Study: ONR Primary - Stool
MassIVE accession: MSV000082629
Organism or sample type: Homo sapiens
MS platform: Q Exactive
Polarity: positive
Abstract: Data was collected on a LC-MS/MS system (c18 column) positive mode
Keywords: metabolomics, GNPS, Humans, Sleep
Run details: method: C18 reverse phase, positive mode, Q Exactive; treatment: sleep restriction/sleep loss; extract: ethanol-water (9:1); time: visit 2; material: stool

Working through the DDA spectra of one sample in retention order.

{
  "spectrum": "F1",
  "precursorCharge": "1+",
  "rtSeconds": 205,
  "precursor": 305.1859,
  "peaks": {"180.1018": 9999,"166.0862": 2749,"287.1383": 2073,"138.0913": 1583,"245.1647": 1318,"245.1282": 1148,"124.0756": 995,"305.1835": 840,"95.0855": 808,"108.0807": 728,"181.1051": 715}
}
The ion is C17H25N2O3+. Confidence 0.98.
Annotated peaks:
m/z 95.0855 C7H11+
m/z 108.0807 C7H10N+
m/z 124.0756 C7H10NO+
m/z 138.0913 C8H12NO+
m/z 166.0862 C9H12NO2+
m/z 180.1018 C10H14NO2+
m/z 245.1282 C14H17N2O2+
m/z 245.1647 C15H21N2O+
m/z 305.1835 precursor

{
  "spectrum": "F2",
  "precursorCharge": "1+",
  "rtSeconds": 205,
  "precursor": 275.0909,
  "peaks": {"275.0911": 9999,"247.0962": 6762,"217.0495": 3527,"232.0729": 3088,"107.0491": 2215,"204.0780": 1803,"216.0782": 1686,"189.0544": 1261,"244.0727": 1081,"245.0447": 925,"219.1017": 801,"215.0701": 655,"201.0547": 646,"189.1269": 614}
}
The ion is C15H15O5+. Confidence 1.00.
Annotated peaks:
m/z 107.0491 C7H7O+
m/z 189.0544 C11H9O3+
m/z 201.0547 C12H9O3+
m/z 204.0780 C12H12O3+•
m/z 215.0701 C13H11O3+
m/z 216.0782 C13H12O3+•
m/z 217.0495 C12H9O4+
m/z 219.1017 C13H15O3+
m/z 232.0729 C13H12O4+•
m/z 244.0727 C14H12O4+•
m/z 245.0447 C13H9O5+
m/z 247.0962 C14H15O4+
m/z 275.0911 precursor

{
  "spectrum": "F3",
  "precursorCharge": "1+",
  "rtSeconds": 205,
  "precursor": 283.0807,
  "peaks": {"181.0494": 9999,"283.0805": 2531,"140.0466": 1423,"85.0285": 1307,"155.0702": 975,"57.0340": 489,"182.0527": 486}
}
Likely formula C13H14O7 ([M+H]+, ion C13H15O7+). Confidence 0.80.
Ranked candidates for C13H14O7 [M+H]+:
COc1cc(C(=O)OC2COC(=O)C2)cc(OC)c1O (in silico): 19%
none of these: 81%
Annotated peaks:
m/z 57.0340 C3H5O+
m/z 85.0285 C4H5O2+
m/z 140.0466 C7H8O3+•
m/z 155.0702 C8H11O3+
m/z 181.0494 C9H9O4+
m/z 283.0805 precursor

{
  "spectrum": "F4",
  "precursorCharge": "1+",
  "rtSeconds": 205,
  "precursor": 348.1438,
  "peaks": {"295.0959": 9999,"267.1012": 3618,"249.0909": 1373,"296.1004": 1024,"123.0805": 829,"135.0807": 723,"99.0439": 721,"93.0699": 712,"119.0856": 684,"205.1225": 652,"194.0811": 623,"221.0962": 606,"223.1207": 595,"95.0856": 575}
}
Likely formula C18H18O6 ([M+NH4]+, ion C18H22NO6+). Confidence 0.92.
Ranked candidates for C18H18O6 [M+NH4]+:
O=C(O)CCc1ccc(O)c(-c2cc(CCC(=O)O)ccc2O)c1: 20%
2,2-bis(3-hydroxyphenyl)hexanedioic acid, O=C(O)CCCC(C(=O)O)(c1cccc(O)c1)c1cccc(O)c1: 5%
none of these: 75%
Annotated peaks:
m/z 93.0699 C7H9+
m/z 95.0856 C7H11+
m/z 99.0439 C5H7O2+
m/z 119.0856 C9H11+
m/z 123.0805 C8H11O+
m/z 135.0807 C9H11O+
m/z 194.0811 C10H12NO3+
m/z 205.1225 C13H17O2+
m/z 221.0962 C16H13O+
m/z 249.0909 C17H13O2+
m/z 267.1012 C17H15O3+
m/z 295.0959 C18H15O4+

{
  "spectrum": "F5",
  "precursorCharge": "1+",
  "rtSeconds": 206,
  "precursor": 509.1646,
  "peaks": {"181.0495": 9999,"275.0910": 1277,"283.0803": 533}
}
The ion is C24H29O12+. Confidence 0.99.
Annotated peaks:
m/z 181.0495 C9H9O4+
m/z 275.0910 C15H15O5+
m/z 283.0803 C13H15O7+

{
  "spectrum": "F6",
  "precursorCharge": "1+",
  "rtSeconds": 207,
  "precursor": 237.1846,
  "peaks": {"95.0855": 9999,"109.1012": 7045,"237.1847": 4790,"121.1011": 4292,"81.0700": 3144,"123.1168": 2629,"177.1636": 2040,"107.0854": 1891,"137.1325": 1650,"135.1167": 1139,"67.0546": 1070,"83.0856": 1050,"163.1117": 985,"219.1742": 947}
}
The ion is C15H25O2+. Confidence 1.00.
Annotated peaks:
m/z 67.0546 C5H7+
m/z 81.0700 C6H9+
m/z 83.0856 C6H11+
m/z 95.0855 C7H11+
m/z 107.0854 C8H11+
m/z 109.1012 C8H13+
m/z 123.1168 C9H15+
m/z 135.1167 C10H15+
m/z 137.1325 C10H17+
m/z 163.1117 C11H15O+
m/z 177.1636 C13H21+
m/z 219.1742 C15H23O+
m/z 237.1847 precursor

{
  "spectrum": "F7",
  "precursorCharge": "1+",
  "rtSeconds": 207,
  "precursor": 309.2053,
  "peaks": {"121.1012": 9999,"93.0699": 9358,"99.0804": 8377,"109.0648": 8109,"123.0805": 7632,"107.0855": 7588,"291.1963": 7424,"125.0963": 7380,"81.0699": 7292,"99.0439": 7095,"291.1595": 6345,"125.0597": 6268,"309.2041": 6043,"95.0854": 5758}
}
The ion is C18H29O4+. Confidence 0.99.
Annotated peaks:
m/z 81.0699 C6H9+
m/z 93.0699 C7H9+
m/z 95.0854 C7H11+
m/z 99.0439 C5H7O2+
m/z 99.0804 C6H11O+
m/z 107.0855 C8H11+
m/z 109.0648 C7H9O+
m/z 123.0805 C8H11O+
m/z 125.0597 C7H9O2+
m/z 125.0963 C8H13O+
m/z 291.1963 C18H27O3+
m/z 309.2041 precursor

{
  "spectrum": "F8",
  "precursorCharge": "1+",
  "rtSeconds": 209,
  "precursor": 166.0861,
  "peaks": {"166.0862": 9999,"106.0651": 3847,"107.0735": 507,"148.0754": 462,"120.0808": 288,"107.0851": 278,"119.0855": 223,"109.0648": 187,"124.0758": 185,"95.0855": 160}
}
Likely formula C9H11NO2 ([M+H]+, ion C9H12NO2+). Confidence 0.94.
Ranked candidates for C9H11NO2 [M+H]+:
3-(4-Aminophenyl)propionic acid, Nc1ccc(CCC(=O)O)cc1: 10%
none of these: 90%
Annotated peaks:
m/z 95.0855 C7H11+
m/z 106.0651 C7H8N+
m/z 107.0735 C7H9N+•
m/z 107.0851 C8H11+
m/z 109.0648 C7H9O+
m/z 120.0808 C8H10N+
m/z 124.0758 C7H10NO+
m/z 148.0754 C9H10NO+
m/z 166.0862 precursor

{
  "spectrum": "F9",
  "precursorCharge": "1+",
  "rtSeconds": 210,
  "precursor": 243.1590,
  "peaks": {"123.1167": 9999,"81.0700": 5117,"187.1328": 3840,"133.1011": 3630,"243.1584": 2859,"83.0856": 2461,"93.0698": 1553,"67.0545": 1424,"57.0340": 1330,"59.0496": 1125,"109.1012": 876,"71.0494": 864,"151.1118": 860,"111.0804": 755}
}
Likely formula C13H22O4 ([M+H]+, ion C13H23O4+). Confidence 0.96.
Annotated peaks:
m/z 57.0340 C3H5O+
m/z 59.0496 C3H7O+
m/z 67.0545 C5H7+
m/z 71.0494 C4H7O+
m/z 81.0700 C6H9+
m/z 83.0856 C6H11+
m/z 93.0698 C7H9+
m/z 109.1012 C8H13+
m/z 111.0804 C7H11O+
m/z 123.1167 C9H15+
m/z 133.1011 C10H13+
m/z 151.1118 C10H15O+
m/z 187.1328 C10H19O3+
m/z 243.1584 precursor

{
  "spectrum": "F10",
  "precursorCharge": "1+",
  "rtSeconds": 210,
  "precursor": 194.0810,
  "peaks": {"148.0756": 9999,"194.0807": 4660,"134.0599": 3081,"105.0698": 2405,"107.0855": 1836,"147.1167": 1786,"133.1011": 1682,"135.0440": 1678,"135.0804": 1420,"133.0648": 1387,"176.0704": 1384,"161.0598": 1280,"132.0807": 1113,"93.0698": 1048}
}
Likely formula C10H11NO3 ([M+H]+, ion C10H12NO3+). Confidence 0.85.
Ranked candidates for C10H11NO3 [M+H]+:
actarit, CC(=O)Nc1ccc(CC(=O)O)cc1: 17%
N-Formyl-phenylalanine, O=CNC(Cc1ccccc1)C(=O)O: 3%
none of these: 80%
Annotated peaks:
m/z 93.0698 C7H9+
m/z 105.0698 C8H9+
m/z 107.0855 C8H11+
m/z 132.0807 C9H10N+
m/z 133.0648 C9H9O+
m/z 134.0599 C8H8NO+
m/z 135.0440 C8H7O2+
m/z 135.0804 C9H11O+
m/z 148.0756 C9H10NO+
m/z 176.0704 C10H10NO2+
m/z 194.0807 precursor

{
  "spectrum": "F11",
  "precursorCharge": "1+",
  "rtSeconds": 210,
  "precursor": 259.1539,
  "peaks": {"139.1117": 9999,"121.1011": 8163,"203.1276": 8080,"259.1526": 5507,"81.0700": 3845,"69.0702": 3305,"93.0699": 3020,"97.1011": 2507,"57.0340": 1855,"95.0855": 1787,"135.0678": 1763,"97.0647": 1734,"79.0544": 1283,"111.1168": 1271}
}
Ion formula probably C13H23O5+. Confidence 0.88.
Ranked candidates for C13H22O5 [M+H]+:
10-(oxiran-2-ylmethoxy)-10-oxodecanoic acid, O=C(O)CCCCCCCCC(=O)OCC1CO1: 22%
none of these: 78%
Annotated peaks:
m/z 57.0340 C3H5O+
m/z 69.0702 C5H9+
m/z 79.0544 C6H7+
m/z 81.0700 C6H9+
m/z 93.0699 C7H9+
m/z 95.0855 C7H11+
m/z 97.0647 C6H9O+
m/z 97.1011 C7H13+
m/z 111.1168 C8H15+
m/z 139.1117 C9H15O+
m/z 203.1276 C10H19O4+
m/z 259.1526 precursor

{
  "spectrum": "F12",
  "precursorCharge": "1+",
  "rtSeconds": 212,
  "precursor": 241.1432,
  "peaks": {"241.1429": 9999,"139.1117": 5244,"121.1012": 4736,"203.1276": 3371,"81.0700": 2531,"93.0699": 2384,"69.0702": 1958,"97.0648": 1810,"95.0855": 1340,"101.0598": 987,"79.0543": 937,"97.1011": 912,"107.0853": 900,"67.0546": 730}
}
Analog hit: 10-Methoxy-10-oxodecanoic acid | COC(=O)CCCCCCCCC(=O)O | [M+H-H2O]+ | delta +42.0106 | +C2H2O. (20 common, 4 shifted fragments) Ion formula C13H21O4+. The link is tentative.
Annotated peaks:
m/z 67.0546 C5H7+
m/z 69.0702 C5H9+
m/z 79.0543 C6H7+
m/z 81.0700 C6H9+
m/z 93.0699 C7H9+
m/z 95.0855 C7H11+
m/z 97.0648 C6H9O+
m/z 97.1011 C7H13+
m/z 101.0598 C5H9O2+
m/z 107.0853 C8H11+
m/z 139.1117 C9H15O+
m/z 241.1429 precursor

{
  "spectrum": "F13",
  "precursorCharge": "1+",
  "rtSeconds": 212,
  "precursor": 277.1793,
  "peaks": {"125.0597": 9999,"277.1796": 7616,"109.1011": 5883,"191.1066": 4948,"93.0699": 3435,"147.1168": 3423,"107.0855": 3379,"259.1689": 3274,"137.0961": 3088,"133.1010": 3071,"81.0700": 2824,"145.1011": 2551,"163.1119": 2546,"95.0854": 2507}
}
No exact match. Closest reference: 2-Methyl-6-methylidene-9-propan-2-yl-11-oxatricyclo[6.2.1.01,5]undecan-8-ol, C=C1CC2(O)OC3(CC2C(C)C)C(C)CCC13 ([M+H-H2O]+ 219.1743), shifted by +58.0055 (+C2H2O2). (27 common, 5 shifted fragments) That gives C17H25O3+. Treat the relationship as a lead only.
Annotated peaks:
m/z 81.0700 C6H9+
m/z 93.0699 C7H9+
m/z 95.0854 C7H11+
m/z 107.0855 C8H11+
m/z 109.1011 C8H13+
m/z 125.0597 C7H9O2+
m/z 133.1010 C10H13+
m/z 137.0961 C9H13O+
m/z 145.1011 C11H13+
m/z 147.1168 C11H15+
m/z 163.1119 C11H15O+
m/z 191.1066 C12H15O2+
m/z 259.1689 C17H23O2+
m/z 277.1796 precursor

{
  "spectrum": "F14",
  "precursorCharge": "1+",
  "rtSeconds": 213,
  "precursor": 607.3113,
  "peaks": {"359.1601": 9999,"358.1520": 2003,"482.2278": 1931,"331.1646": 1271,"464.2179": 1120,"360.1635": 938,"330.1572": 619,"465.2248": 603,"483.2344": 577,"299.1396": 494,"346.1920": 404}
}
Likely formula C33H42N4O7 ([M+H]+, ion C33H43N4O7+). Confidence 0.92.
Annotated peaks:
m/z 299.1396 C17H19N2O3+
m/z 331.1646 C18H23N2O4+
m/z 346.1920 C22H24N3O+
m/z 358.1520 C19H22N2O5+•
m/z 359.1601 C19H23N2O5+
m/z 464.2179 C26H30N3O5+
m/z 482.2278 C26H32N3O6+

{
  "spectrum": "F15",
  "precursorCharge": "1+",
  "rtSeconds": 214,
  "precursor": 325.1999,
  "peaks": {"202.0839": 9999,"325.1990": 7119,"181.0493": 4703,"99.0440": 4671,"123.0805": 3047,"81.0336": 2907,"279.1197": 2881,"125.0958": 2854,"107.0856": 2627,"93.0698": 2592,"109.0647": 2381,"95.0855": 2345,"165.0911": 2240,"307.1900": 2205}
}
Ion formula probably C18H29O5+. Confidence 0.80.
Annotated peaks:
m/z 81.0336 C5H5O+
m/z 93.0698 C7H9+
m/z 95.0855 C7H11+
m/z 99.0440 C5H7O2+
m/z 107.0856 C8H11+
m/z 109.0647 C7H9O+
m/z 123.0805 C8H11O+
m/z 125.0958 C8H13O+
m/z 165.0911 C10H13O2+
m/z 181.0493 C9H9O4+
m/z 307.1900 C18H27O4+
m/z 325.1990 precursor

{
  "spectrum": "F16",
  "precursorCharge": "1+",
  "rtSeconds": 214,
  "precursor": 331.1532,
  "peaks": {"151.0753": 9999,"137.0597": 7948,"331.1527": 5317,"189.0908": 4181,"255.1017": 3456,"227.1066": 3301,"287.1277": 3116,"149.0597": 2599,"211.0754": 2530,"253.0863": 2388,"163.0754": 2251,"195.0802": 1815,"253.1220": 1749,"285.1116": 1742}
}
The ion is C19H23O5+. Confidence 1.00.
Annotated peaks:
m/z 137.0597 C8H9O2+
m/z 149.0597 C9H9O2+
m/z 151.0753 C9H11O2+
m/z 163.0754 C10H11O2+
m/z 189.0908 C12H13O2+
m/z 195.0802 C14H11O+
m/z 211.0754 C14H11O2+
m/z 227.1066 C15H15O2+
m/z 253.0863 C16H13O3+
m/z 253.1220 C17H17O2+
m/z 255.1017 C16H15O3+
m/z 285.1116 C17H17O4+
m/z 287.1277 C17H19O4+
m/z 331.1527 precursor

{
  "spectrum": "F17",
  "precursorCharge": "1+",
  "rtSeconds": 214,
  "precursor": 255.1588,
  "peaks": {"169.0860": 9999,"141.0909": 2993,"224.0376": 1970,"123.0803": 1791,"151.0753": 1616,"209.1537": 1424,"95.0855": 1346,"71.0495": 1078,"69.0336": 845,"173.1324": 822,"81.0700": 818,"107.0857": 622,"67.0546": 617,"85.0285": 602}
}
The ion is C14H23O4+. Confidence 1.00.
Annotated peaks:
m/z 67.0546 C5H7+
m/z 69.0336 C4H5O+
m/z 71.0495 C4H7O+
m/z 81.0700 C6H9+
m/z 85.0285 C4H5O2+
m/z 95.0855 C7H11+
m/z 107.0857 C8H11+
m/z 123.0803 C8H11O+
m/z 141.0909 C8H13O2+
m/z 151.0753 C9H11O2+
m/z 169.0860 C9H13O3+
m/z 173.1324 C13H17+
m/z 209.1537 C13H21O2+

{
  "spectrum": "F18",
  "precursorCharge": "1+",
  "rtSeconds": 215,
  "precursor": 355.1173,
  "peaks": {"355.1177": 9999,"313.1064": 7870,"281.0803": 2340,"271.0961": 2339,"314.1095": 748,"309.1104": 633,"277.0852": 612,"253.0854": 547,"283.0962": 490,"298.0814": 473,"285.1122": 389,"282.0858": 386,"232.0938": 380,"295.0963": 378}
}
The ion is C20H19O6+. Confidence 1.00.
Annotated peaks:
m/z 253.0854 C16H13O3+
m/z 271.0961 C16H15O4+
m/z 277.0852 C18H13O3+
m/z 281.0803 C17H13O4+
m/z 283.0962 C17H15O4+
m/z 285.1122 C17H17O4+
m/z 295.0963 C18H15O4+
m/z 313.1064 C18H17O5+
m/z 355.1177 precursor

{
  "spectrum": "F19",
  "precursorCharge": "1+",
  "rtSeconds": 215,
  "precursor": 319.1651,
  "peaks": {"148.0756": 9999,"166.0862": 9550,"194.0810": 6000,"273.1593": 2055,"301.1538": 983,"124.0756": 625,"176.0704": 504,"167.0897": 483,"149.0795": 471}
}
Likely formula C17H22N2O4 ([M+H]+, ion C17H23N2O4+). Confidence 0.87.
Annotated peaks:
m/z 124.0756 C7H10NO+
m/z 148.0756 C9H10NO+
m/z 166.0862 C9H12NO2+
m/z 176.0704 C10H10NO2+
m/z 194.0810 C10H12NO3+
m/z 273.1593 C16H21N2O2+
m/z 301.1538 C17H21N2O3+

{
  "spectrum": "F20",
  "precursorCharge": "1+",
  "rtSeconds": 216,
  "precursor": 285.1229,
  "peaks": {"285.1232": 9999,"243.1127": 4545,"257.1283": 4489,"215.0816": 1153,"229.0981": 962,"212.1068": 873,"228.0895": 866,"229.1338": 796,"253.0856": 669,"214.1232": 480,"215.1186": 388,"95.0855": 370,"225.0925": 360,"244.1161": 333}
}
The ion is C16H17N2O3+. Confidence 0.98.
Annotated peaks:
m/z 95.0855 C7H11+
m/z 212.1068 C14H14NO+
m/z 214.1232 C14H16NO+
m/z 215.0816 C12H11N2O2+
m/z 215.1186 C13H15N2O+
m/z 228.0895 C13H12N2O2+•
m/z 229.1338 C14H17N2O+
m/z 243.1127 C14H15N2O2+
m/z 257.1283 C15H17N2O2+
m/z 285.1232 precursor

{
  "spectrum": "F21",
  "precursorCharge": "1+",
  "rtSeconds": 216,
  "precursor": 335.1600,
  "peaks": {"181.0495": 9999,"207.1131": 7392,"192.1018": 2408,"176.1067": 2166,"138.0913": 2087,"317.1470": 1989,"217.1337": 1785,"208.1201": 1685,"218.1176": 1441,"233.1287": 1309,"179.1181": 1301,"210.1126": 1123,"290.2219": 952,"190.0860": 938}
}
Likely formula C17H22N2O5 ([M+H]+, ion C17H23N2O5+). Confidence 0.80.
Annotated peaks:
m/z 138.0913 C8H12NO+
m/z 176.1067 C11H14NO+
m/z 179.1181 C10H15N2O+
m/z 181.0495 C9H9O4+
m/z 190.0860 C11H12NO2+
m/z 192.1018 C11H14NO2+
m/z 207.1131 C11H15N2O2+
m/z 208.1201 C11H16N2O2+•
m/z 210.1126 C11H16NO3+
m/z 217.1337 C13H17N2O+
m/z 218.1176 C13H16NO2+
m/z 233.1287 C13H17N2O2+

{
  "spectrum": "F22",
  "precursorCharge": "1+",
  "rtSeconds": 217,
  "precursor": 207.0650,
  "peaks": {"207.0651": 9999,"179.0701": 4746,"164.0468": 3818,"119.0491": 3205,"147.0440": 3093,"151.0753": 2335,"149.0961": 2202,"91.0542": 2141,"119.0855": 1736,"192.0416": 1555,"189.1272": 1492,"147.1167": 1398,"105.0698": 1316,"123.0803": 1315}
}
The ion is C11H11O4+. Confidence 1.00.
Annotated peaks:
m/z 91.0542 C7H7+
m/z 105.0698 C8H9+
m/z 119.0491 C8H7O+
m/z 119.0855 C9H11+
m/z 123.0803 C8H11O+
m/z 147.0440 C9H7O2+
m/z 151.0753 C9H11O2+
m/z 164.0468 C9H8O3+•
m/z 179.0701 C10H11O3+
m/z 192.0416 C10H8O4+•
m/z 207.0651 precursor

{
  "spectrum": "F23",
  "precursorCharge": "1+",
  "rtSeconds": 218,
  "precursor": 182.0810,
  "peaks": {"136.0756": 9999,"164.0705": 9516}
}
The ion is C9H12NO3+. Confidence 1.00.
Annotated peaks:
m/z 136.0756 C8H10NO+
m/z 164.0705 C9H10NO2+

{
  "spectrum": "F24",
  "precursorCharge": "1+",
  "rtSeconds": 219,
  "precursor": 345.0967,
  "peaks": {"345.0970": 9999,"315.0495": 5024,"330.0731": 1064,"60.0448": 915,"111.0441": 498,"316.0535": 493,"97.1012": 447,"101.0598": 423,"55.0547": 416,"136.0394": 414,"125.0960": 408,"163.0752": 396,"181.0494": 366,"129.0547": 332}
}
Likely formula C18H16O7 ([M+H]+, ion C18H17O7+). Confidence 0.99.
Annotated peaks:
m/z 55.0547 C4H7+
m/z 101.0598 C5H9O2+
m/z 111.0441 C6H7O2+
m/z 129.0547 C6H9O3+
m/z 163.0752 C10H11O2+
m/z 181.0494 C9H9O4+
m/z 315.0495 C16H11O7+
m/z 330.0731 C17H14O7+•
m/z 345.0970 precursor

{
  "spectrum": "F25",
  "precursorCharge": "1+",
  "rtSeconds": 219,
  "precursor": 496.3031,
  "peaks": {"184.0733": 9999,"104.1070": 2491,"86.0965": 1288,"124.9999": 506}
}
[M+H]+ of PC 15:0, C23H46NO8P. Confidence 0.95.
Annotated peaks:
m/z 86.0965 C5H12N+
m/z 104.1070 C5H14NO+
m/z 124.9999 C2H6O4P+
m/z 184.0733 C5H15NO4P+

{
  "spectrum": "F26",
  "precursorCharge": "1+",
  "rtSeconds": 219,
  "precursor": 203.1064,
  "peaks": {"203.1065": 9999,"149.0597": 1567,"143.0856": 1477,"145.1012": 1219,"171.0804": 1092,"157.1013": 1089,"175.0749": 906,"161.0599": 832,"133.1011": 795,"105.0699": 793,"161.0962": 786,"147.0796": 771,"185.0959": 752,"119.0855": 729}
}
The ion is C13H15O2+. Confidence 1.00.
Annotated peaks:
m/z 105.0699 C8H9+
m/z 119.0855 C9H11+
m/z 133.1011 C10H13+
m/z 143.0856 C11H11+
m/z 145.1012 C11H13+
m/z 147.0796 C10H11O+
m/z 149.0597 C9H9O2+
m/z 157.1013 C12H13+
m/z 161.0599 C10H9O2+
m/z 161.0962 C11H13O+
m/z 171.0804 C12H11O+
m/z 175.0749 C11H11O2+
m/z 185.0959 C13H13O+
m/z 203.1065 precursor

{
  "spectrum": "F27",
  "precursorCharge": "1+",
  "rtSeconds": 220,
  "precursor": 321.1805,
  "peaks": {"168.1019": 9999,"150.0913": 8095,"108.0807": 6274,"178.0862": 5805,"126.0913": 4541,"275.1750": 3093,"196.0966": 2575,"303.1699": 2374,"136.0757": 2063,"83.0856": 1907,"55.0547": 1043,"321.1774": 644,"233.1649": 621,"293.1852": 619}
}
Likely formula C17H24N2O4 ([M+H]+, ion C17H25N2O4+). Confidence 0.92.
Annotated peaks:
m/z 55.0547 C4H7+
m/z 83.0856 C6H11+
m/z 108.0807 C7H10N+
m/z 126.0913 C7H12NO+
m/z 136.0757 C8H10NO+
m/z 150.0913 C9H12NO+
m/z 168.1019 C9H14NO2+
m/z 178.0862 C10H12NO2+
m/z 196.0966 C10H14NO3+
m/z 233.1649 C14H21N2O+
m/z 275.1750 C16H23N2O2+
m/z 293.1852 C16H25N2O3+
m/z 303.1699 C17H23N2O3+
m/z 321.1774 precursor

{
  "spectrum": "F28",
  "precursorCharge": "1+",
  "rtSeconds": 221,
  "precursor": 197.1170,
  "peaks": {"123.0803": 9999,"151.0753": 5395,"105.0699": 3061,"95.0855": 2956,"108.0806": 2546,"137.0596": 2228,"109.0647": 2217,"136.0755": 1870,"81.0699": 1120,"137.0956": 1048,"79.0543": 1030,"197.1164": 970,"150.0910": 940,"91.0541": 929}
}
The ion is C11H17O3+. Confidence 1.00.
Annotated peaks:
m/z 79.0543 C6H7+
m/z 81.0699 C6H9+
m/z 91.0541 C7H7+
m/z 95.0855 C7H11+
m/z 105.0699 C8H9+
m/z 109.0647 C7H9O+
m/z 123.0803 C8H11O+
m/z 137.0596 C8H9O2+
m/z 137.0956 C9H13O+
m/z 151.0753 C9H11O2+
m/z 197.1164 precursor

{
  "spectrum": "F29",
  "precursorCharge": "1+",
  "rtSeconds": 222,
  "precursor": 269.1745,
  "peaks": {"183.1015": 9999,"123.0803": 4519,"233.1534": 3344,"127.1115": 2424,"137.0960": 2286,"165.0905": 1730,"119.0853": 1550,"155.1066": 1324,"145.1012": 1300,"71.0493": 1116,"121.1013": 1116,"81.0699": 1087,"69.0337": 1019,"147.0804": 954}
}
The ion is C15H25O4+. Confidence 1.00.
Annotated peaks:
m/z 69.0337 C4H5O+
m/z 71.0493 C4H7O+
m/z 81.0699 C6H9+
m/z 119.0853 C9H11+
m/z 123.0803 C8H11O+
m/z 127.1115 C8H15O+
m/z 137.0960 C9H13O+
m/z 145.1012 C11H13+
m/z 147.0804 C10H11O+
m/z 155.1066 C9H15O2+
m/z 165.0905 C10H13O2+
m/z 183.1015 C10H15O3+
m/z 233.1534 C15H21O2+

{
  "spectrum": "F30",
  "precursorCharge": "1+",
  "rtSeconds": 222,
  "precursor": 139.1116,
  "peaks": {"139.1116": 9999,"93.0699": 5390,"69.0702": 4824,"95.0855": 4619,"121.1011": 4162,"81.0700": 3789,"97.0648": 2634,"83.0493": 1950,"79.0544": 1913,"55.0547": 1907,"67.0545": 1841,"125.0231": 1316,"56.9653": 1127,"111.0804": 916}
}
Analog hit: 10-Hydroxydecanoic acid | O=C(O)CCCCCCCCCO | [M+H-2H2O]+ | delta -14.0157 | -CH2. 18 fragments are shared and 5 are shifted. That gives C9H15O+. The link is tentative.
Annotated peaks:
m/z 55.0547 C4H7+
m/z 67.0545 C5H7+
m/z 69.0702 C5H9+
m/z 79.0544 C6H7+
m/z 81.0700 C6H9+
m/z 83.0493 C5H7O+
m/z 93.0699 C7H9+
m/z 95.0855 C7H11+
m/z 97.0648 C6H9O+
m/z 111.0804 C7H11O+
m/z 139.1116 precursor

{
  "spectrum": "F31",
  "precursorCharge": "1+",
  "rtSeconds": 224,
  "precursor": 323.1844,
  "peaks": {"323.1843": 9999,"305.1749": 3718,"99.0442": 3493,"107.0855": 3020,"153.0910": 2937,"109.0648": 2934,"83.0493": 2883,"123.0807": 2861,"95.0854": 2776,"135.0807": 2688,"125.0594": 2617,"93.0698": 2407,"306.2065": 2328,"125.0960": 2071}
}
The ion is C18H27O5+. Confidence 0.98.
Annotated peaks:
m/z 83.0493 C5H7O+
m/z 93.0698 C7H9+
m/z 95.0854 C7H11+
m/z 99.0442 C5H7O2+
m/z 107.0855 C8H11+
m/z 109.0648 C7H9O+
m/z 123.0807 C8H11O+
m/z 125.0594 C7H9O2+
m/z 125.0960 C8H13O+
m/z 135.0807 C9H11O+
m/z 153.0910 C9H13O2+
m/z 305.1749 C18H25O4+
m/z 323.1843 precursor

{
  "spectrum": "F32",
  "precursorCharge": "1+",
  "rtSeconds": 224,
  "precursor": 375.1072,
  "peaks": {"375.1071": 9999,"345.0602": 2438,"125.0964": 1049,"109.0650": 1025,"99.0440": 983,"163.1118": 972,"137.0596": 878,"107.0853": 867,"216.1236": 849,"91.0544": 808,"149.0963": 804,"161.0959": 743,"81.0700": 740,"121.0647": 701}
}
Ion formula probably C19H19O8+. Confidence 0.68.
Ranked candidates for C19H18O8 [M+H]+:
Ternatin, COc1cc(-c2oc3c(OC)c(OC)cc(O)c3c(=O)c2OC)ccc1O: 10%
none of these: 90%
Annotated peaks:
m/z 81.0700 C6H9+
m/z 91.0544 C7H7+
m/z 99.0440 C5H7O2+
m/z 107.0853 C8H11+
m/z 109.0650 C7H9O+
m/z 121.0647 C8H9O+
m/z 125.0964 C8H13O+
m/z 137.0596 C8H9O2+
m/z 149.0963 C10H13O+
m/z 161.0959 C11H13O+
m/z 163.1118 C11H15O+
m/z 345.0602 C17H13O8+
m/z 375.1071 precursor

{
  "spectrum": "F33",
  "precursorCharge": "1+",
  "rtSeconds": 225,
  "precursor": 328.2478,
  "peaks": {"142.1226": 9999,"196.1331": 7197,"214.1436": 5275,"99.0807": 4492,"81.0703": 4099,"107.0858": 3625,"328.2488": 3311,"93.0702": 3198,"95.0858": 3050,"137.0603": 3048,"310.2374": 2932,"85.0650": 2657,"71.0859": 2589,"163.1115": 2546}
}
The ion is C18H34NO4+. Confidence 0.99.
Annotated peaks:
m/z 71.0859 C5H11+
m/z 81.0703 C6H9+
m/z 85.0650 C5H9O+
m/z 93.0702 C7H9+
m/z 95.0858 C7H11+
m/z 99.0807 C6H11O+
m/z 107.0858 C8H11+
m/z 137.0603 C8H9O2+
m/z 142.1226 C8H16NO+
m/z 163.1115 C11H15O+
m/z 196.1331 C11H18NO2+
m/z 214.1436 C11H20NO3+
m/z 310.2374 C18H32NO3+
m/z 328.2488 precursor
